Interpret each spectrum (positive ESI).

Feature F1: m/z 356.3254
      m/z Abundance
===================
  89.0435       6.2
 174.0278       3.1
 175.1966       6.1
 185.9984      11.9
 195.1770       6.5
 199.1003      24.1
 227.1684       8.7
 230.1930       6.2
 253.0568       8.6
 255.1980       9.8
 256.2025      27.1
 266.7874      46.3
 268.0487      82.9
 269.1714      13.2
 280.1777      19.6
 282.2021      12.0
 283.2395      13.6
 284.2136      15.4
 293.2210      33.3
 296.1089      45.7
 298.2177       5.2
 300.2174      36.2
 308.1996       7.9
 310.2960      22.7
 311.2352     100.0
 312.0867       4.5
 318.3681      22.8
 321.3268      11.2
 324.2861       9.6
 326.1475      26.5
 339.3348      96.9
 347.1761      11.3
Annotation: Unassigned. Eluted at 798 s.

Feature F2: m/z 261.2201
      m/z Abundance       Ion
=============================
  93.0697       1.6   C7H9+
  95.0854       1.6  C7H11+
 105.0697       0.5   C8H9+
 107.0853       2.2  C8H11+
 109.1009       1.1  C8H13+
 113.0958       0.7 C7H13O+
 119.0852       0.9  C9H11+
 121.1008       3.8  C9H13+
 123.1167       0.5  C9H15+
 131.0853       1.2 C10H11+
 133.1009       1.3 C10H13+
 135.1165       4.4 C10H15+
 145.1009       1.4 C11H13+
 147.1164       1.9 C11H15+
 149.0957       0.7 C10H13O+
 149.1320       4.2 C11H17+
 159.1163       1.4 C12H15+
 161.1320       2.0 C12H17+
 163.1476       4.1 C12H19+ loss of C6H10O
 173.1320       1.8 C13H17+ loss of C5H12O
 175.1476       1.0 C13H19+ loss of C5H10O
 177.1632       1.6 C13H21+ loss of C5H8O
 187.1474       1.2 C14H19+ loss of C4H10O
 201.1629       0.6 C15H21+ loss of C3H8O
 233.2254       1.0 C17H29+ loss of CO
 243.2101      12.3 C18H27+ loss of H2O
 261.2205     100.0 precursor
Annotation: The ion is C18H29O+. Estimated probability 1.00. Eluted at 705 s.

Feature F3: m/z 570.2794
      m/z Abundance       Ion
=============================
  91.0541       8.3   C7H7+
  93.0697      10.6   C7H9+
  95.0853       6.4  C7H11+
  98.9840       4.6  H4O4P+
 105.0697       7.8   C8H9+
 106.0496      33.5 C3H8NO3+
 107.0852       7.0  C8H11+
 109.1009       4.1  C8H13+
 117.0696       5.6   C9H9+
 119.0853      11.8  C9H11+
 121.1008       7.4  C9H13+
 131.0851       9.1 C10H11+
 133.1008       8.0 C10H13+
 135.1164       3.5 C10H15+
 143.0851       4.0 C11H11+
 145.1008       7.1 C11H13+
 147.1164       4.9 C11H15+
 155.0099       3.5 C3H8O5P+
 157.1009       3.4 C12H13+
 159.1164       5.2 C12H15+
 161.1322       3.6 C12H17+
 171.1163       3.5 C13H15+
 173.0203       6.2 C3H10O6P+
 173.1322       3.5 C13H17+
 185.1319       3.2 C14H17+
 385.2728     100.0 C25H37O3+
Annotation: [M+H]+ of LPS 22:6, C28H44NO9P; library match, given at the level the spectrum supports. Eluted at 673 s.

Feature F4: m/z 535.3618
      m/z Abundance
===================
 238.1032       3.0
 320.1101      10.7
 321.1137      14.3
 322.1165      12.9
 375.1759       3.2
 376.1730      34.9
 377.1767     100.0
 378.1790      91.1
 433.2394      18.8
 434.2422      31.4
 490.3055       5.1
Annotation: No annotation. Eluted at 818 s.

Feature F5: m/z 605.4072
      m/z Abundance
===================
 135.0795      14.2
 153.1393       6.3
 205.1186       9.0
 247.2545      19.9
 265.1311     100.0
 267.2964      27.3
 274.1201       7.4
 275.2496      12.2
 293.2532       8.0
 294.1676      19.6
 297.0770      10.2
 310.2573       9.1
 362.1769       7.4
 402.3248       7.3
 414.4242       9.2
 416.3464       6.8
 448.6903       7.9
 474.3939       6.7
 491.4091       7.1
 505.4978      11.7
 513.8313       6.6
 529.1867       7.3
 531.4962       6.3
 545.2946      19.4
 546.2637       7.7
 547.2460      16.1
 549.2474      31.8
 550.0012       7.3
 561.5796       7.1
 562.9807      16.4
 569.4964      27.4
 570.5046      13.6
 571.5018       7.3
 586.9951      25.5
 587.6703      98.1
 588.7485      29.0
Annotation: Unassigned. Eluted at 853 s.

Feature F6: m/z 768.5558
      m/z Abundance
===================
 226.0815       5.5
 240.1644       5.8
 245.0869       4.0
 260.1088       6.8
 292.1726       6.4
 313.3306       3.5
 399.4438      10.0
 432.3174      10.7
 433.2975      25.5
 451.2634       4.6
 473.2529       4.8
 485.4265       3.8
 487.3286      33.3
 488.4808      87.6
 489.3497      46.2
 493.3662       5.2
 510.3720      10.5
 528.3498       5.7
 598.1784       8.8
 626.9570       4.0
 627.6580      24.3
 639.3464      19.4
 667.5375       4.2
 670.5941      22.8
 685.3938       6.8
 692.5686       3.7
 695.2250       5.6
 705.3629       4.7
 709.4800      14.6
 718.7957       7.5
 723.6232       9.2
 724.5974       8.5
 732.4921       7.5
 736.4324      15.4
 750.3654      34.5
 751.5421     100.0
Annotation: No confident match or formula. Eluted at 838 s.

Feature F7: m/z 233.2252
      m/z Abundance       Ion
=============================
  93.0697       1.7   C7H9+
  95.0854      11.0  C7H11+
  97.1009       1.0  C7H13+
 107.0852       2.0  C8H11+
 109.1009       6.3  C8H13+
 111.1167       0.5
 121.1009      14.9  C9H13+
 123.1165       3.6  C9H15+
 135.1165      17.0 C10H15+ loss of C7H14
 137.1320       4.3 C10H17+ loss of C7H12
 145.0646       0.5
 149.1320       9.5 C11H17+ loss of C6H12
 151.1477       7.8 C11H19+ loss of C6H10
 159.0798       0.7
 163.1112       0.6
 163.1476       3.2 C12H19+ loss of C5H10
 165.1633       2.0 C12H21+ loss of C5H8
 177.1633       2.1 C13H21+ loss of C4H8
 191.1789       1.9 C14H23+ loss of C3H6
 215.1423       1.3
 233.2255     100.0 precursor
Annotation: The ion is C17H29+. Estimated probability 1.00. Eluted at 640 s.
Ranked candidates for C17H30O [M+H-H2O]+: 0.15 heptadeca-7,9,12-trien-6-ol, CCCCC=CCC=CC=CC(O)CCCCC | 0.03 C=CCCCCCC(O)C=CC=CCCCCC (in silico) | 0.82 none of these

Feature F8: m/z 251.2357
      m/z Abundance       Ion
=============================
  93.0696       3.8   C7H9+
  95.0853      36.6  C7H11+
  97.1010       6.9  C7H13+
 107.0852       3.5  C8H11+
 109.1008      21.1  C8H13+
 121.1007      13.0  C9H13+
 123.1165       7.7  C9H15+
 135.1164      10.4 C10H15+
 139.1112       3.1 C9H15O+
 141.1268      10.3 C9H17O+
 149.1318       3.5 C11H17+
 151.1476       8.9 C11H19+
 153.1268       3.8 C10H17O+ loss of C7H14
 169.1581      75.4 C11H21O+ loss of C6H10
 183.1737       4.0 C12H23O+ loss of C5H8
 195.1735       2.4
 233.2256       8.3 C17H29+ loss of H2O
 251.2358     100.0 precursor
Annotation: Ion C17H31O+, likely [M+H]+ of C17H30O; structure open. Estimated probability 0.84. Eluted at 768 s.
Ranked candidates for C17H30O [M+H]+: 0.12 CCCCCCCCC(=O)C=CC1CCCCC1 (in silico) | 0.06 heptadeca-3,7-dien-9-one, CCC=CCCC=CC(=O)CCCCCCCC | 0.82 none of these

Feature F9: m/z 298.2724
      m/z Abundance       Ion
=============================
  95.0853     100.0  C7H11+
  97.1009      51.7  C7H13+
 109.1008      82.9  C8H13+
 111.1165      29.8  C8H15+
 119.0849      11.6  C9H11+
 121.1005      22.7  C9H13+
 123.1164      48.1  C9H15+
 125.1322      11.4  C9H17+
 127.1111      17.0 C8H15O+
 133.1007      20.6 C10H13+
 135.1160      24.4 C10H15+
 137.0951      12.0 C9H13O+
 137.1318      26.5 C10H17+
 147.1161      23.8 C11H15+
 149.1320      20.2 C11H17+
 151.1111      15.5 C10H15O+
 151.1476      14.9 C11H19+
 155.1060      29.3 C9H15O2+
 155.1422      41.0 C10H19O+
 161.1318      22.0 C12H17+
 163.1475      19.4 C12H19+
 165.1271      13.6
 169.1214      29.1 C10H17O2+
 169.1581      21.7 C11H21O+
 175.1473      20.4
 179.1785      13.8 C13H23+
 183.1371      12.9 C11H19O2+
 189.1626      12.7
 235.2414      33.6 C17H31+ loss of CH5NO2
 245.2258      90.5 C18H29+ loss of 2 H2O + NH3
 253.2520      26.5 C17H33O+ loss of CH3NO
 263.2012      12.0
 263.2369      86.0 C18H31O+ loss of H2O + NH3
 280.2628      26.8 C18H34NO+ loss of H2O
 281.2476      49.4 C18H33O2+ loss of NH3
 298.2731      50.2 precursor
Annotation: The ion is C18H36NO2+. Likely class: Fatty Acyls. Estimated probability 1.00. Eluted at 646 s.

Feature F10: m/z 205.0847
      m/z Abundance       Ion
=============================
  91.0539       6.8   C7H7+
  93.0696      60.9   C7H9+
  95.0852      14.5
  97.1009       3.3
 107.0852      66.8 C8H11+ loss of C4H2O3
 109.1009      16.0
 121.1008     100.0 C9H13+ loss of C3O3
 123.1165      17.0
 135.1164      69.1
 137.1320       5.2
 149.1319      40.7
 163.1473      13.4
 177.1629       6.3
 187.1111       3.5
 187.1471      13.0
Annotation: The ion is C12H13O3+. Estimated probability 0.97. Eluted at 788 s.

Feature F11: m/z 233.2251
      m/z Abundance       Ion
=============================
  93.0696       3.2   C7H9+
  95.0853       7.6  C7H11+
  97.1009       1.0
 107.0852       4.2  C8H11+
 109.1009       3.8  C8H13+
 121.1008      25.3  C9H13+
 123.1165       1.8  C9H15+
 135.1164      23.8 C10H15+ loss of C7H14
 137.1320       3.7 C10H17+ loss of C7H12
 149.1320      11.2 C11H17+ loss of C6H12
 151.1477       6.3 C11H19+ loss of C6H10
 163.1476       4.5 C12H19+ loss of C5H10
 165.1632       1.8 C12H21+ loss of C5H8
 177.1632       3.0 C13H21+ loss of C4H8
 191.1788       1.6 C14H23+ loss of C3H6
 233.2255     100.0 precursor
Annotation: The ion is C17H29+. Estimated probability 1.00. Eluted at 778 s.

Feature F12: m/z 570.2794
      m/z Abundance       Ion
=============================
  91.0540      31.9   C7H7+
  93.0696      33.7   C7H9+
  95.0853      25.2  C7H11+
  98.9838      28.2  H4O4P+
 105.0695      28.1   C8H9+
 106.0495     100.0 C3H8NO3+
 107.0852      21.7  C8H11+
 109.1008       9.3  C8H13+
 117.0695      22.5   C9H9+
 119.0850      36.7  C9H11+
 121.1008      18.7  C9H13+
 129.0694      11.5  C10H9+
 131.0850      32.7 C10H11+
 133.1007      19.7 C10H13+
 135.0800       6.4 C9H11O+
 135.1162       9.2 C10H15+
 143.0849      12.4 C11H11+
 145.1005      22.1 C11H13+
 147.0797       4.5 C10H11O+
 147.1163      12.3 C11H15+
 155.0097      10.9 C3H8O5P+
 155.0847       4.5 C12H11+
 157.1006      10.1 C12H13+
 159.1164      14.6 C12H15+
 161.1317       9.5 C12H17+
 169.1002       6.8 C13H13+
 171.1160      11.6 C13H15+
 173.0203      20.4 C3H10O6P+
 173.1318       8.5 C13H17+
 181.1005       4.6
 183.1160       5.3 C14H15+
 185.1318       8.1 C14H17+
 187.1474       4.2 C14H19+
 199.1471       5.1 C15H19+
 201.1628       4.1
 385.2723      53.5 C25H37O3+
Annotation: [M+H]+ of LPS 22:6, C28H44NO9P; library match, given at the level the spectrum supports. (lysophosphatidylserine). Eluted at 735 s.

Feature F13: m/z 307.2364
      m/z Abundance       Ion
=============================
 178.1222       3.3
 194.1171       3.2
 208.1326      10.5 C12H18NO2+ loss of C6H13N
 262.2159      14.2 C17H28NO+ loss of CH3NO
 272.2004       5.1 C18H26NO+ loss of H2O + NH3
 290.2109     100.0 C18H28NO2+ loss of NH3
 307.2376      19.7 precursor
Annotation: The ion is C18H31N2O2+. Estimated probability 0.97. Eluted at 858 s.

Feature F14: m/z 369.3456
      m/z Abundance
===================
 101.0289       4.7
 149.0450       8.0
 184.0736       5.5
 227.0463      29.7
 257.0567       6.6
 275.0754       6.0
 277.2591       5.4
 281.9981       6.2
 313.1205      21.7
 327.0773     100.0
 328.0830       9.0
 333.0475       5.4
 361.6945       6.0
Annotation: Unassigned. Eluted at 668 s.

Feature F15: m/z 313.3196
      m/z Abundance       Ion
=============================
 130.1585       1.5
 142.1585      37.4 C9H20N+
 172.1689      39.6 C10H22NO+
 184.1688       1.3
 313.3203     100.0 precursor
Annotation: Ion C19H41N2O+, likely [M+H]+ of C19H40N2O; structure open. Likely class: Carboxylic acids and derivatives. Estimated probability 1.00. Eluted at 685 s.
Ranked candidates for C19H40N2O [M+H]+: 0.10 CCCCCCCCNCCC(=O)NCCCCCCCC (in silico) | 0.90 none of these

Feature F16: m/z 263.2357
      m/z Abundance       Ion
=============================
  93.0696       2.1   C7H9+
  95.0853      14.4  C7H11+
  97.0646       0.8  C6H9O+
  97.1010       1.4  C7H13+
  99.0800       1.1 C6H11O+
 105.0697       1.1   C8H9+
 107.0852       2.5  C8H11+
 109.1009      13.9  C8H13+
 111.0800       0.9 C7H11O+
 113.0957       1.3 C7H13O+
 119.0851       1.8  C9H11+
 121.1008       4.8  C9H13+
 123.1164      10.6  C9H15+
 127.1113       0.7 C8H15O+
 133.1008       3.2 C10H13+
 135.1164       4.6 C10H15+
 136.1199       0.9
 137.1319       5.6 C10H17+
 147.1163       3.2 C11H15+
 149.1319       4.8 C11H17+
 150.1352       0.8
 151.1106       0.7
 151.1475       3.0 C11H19+
 161.1319       3.5 C12H17+
 163.1475       4.1 C12H19+
 165.1267       0.7
 165.1632       2.7 C12H21+ loss of C6H10O
 175.1476       3.3 C13H19+ loss of C5H12O
 177.1633       1.4 C13H21+ loss of C5H10O
 179.1787       0.9 C13H23+ loss of C5H8O
 189.1633       2.1 C14H21+ loss of C4H10O
 203.1793       0.9 C15H23+ loss of C3H8O
 207.1740       1.1 C14H23O+ loss of C4H8
 221.1892       0.8 C15H25O+ loss of C3H6
 245.2263      16.9 C18H29+ loss of H2O
 263.2356     100.0 precursor
Annotation: The ion is C18H31O+. Estimated probability 1.00. Eluted at 661 s.

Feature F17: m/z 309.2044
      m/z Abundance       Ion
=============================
 115.0386      32.6 C5H7O3+
 121.1007       3.7
 133.1007       6.3 C10H13+
 161.0591       6.1 C10H9O2+
 165.0540      15.7 C9H9O3+
 175.1111       7.5 C12H15O+
 179.1060       5.5 C11H15O2+
 193.1216      15.0 C12H17O2+
 197.0802       4.6 C10H13O4+
 203.1059       4.8
 221.1163     100.0 C13H17O3+ loss of C5H12O
 245.0953       5.7
 245.1314       4.1
 247.1107       3.7
 253.1424      52.6 C14H21O4+ loss of C4H8
 273.1264      15.0
 309.2033       7.0 precursor
Annotation: Ion C18H29O4+, likely [M+H]+ of C18H28O4; structure open. Estimated probability 0.93. Eluted at 654 s.

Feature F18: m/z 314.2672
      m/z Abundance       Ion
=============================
  93.0695       3.9
  95.0853      18.4  C7H11+
  97.1009       3.1
 107.0852       9.5  C8H11+
 109.1006       8.8  C8H13+
 121.1010      12.5  C9H13+
 123.1164       6.5  C9H15+
 131.0844       3.8
 135.0799       6.8 C9H11O+
 135.1164       9.8 C10H15+
 137.0957       5.0 C9H13O+
 137.1320      11.0 C10H17+
 141.0894       3.4
 141.1274       5.1 C9H17O+
 142.1217       4.2
 145.1010       4.3 C11H13+
 149.0958       8.3 C10H13O+
 149.1329       3.1
 153.0906       4.5 C9H13O2+
 155.1075       3.1
 155.1425      42.2 C10H19O+
 170.1176       5.4 C9H16NO2+
 173.1319       5.4
 177.1637       8.6
 181.1580       9.7 C12H21O+
 195.1754       3.9
 219.2103       7.0 C16H27+ loss of C2H9NO3
 233.2254      17.5 C17H29+ loss of CH7NO3
 243.2096      25.0 C18H27+ loss of H9NO3
 251.2363       7.5 C17H31O+ loss of CH5NO2
 261.2203      82.8 C18H29O+ loss of 2 H2O + NH3
 278.2465      16.2 C18H32NO+ loss of 2 H2O
 279.2310     100.0 C18H31O2+ loss of H2O + NH3
 296.2579      31.2 C18H34NO2+ loss of H2O
Annotation: The ion is C18H36NO3+. Estimated probability 1.00. Eluted at 648 s.

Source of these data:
Organism or sample type: Mus musculus
MS platform: LTQ Orbitrap Velos
Treatment: mock (PBS)
Strain: C57BL/6J
Method: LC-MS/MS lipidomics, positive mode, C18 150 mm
Extract: MPLEx chloroform/methanol, lipid phase
Material: brain cortex
Time: 6 days
Data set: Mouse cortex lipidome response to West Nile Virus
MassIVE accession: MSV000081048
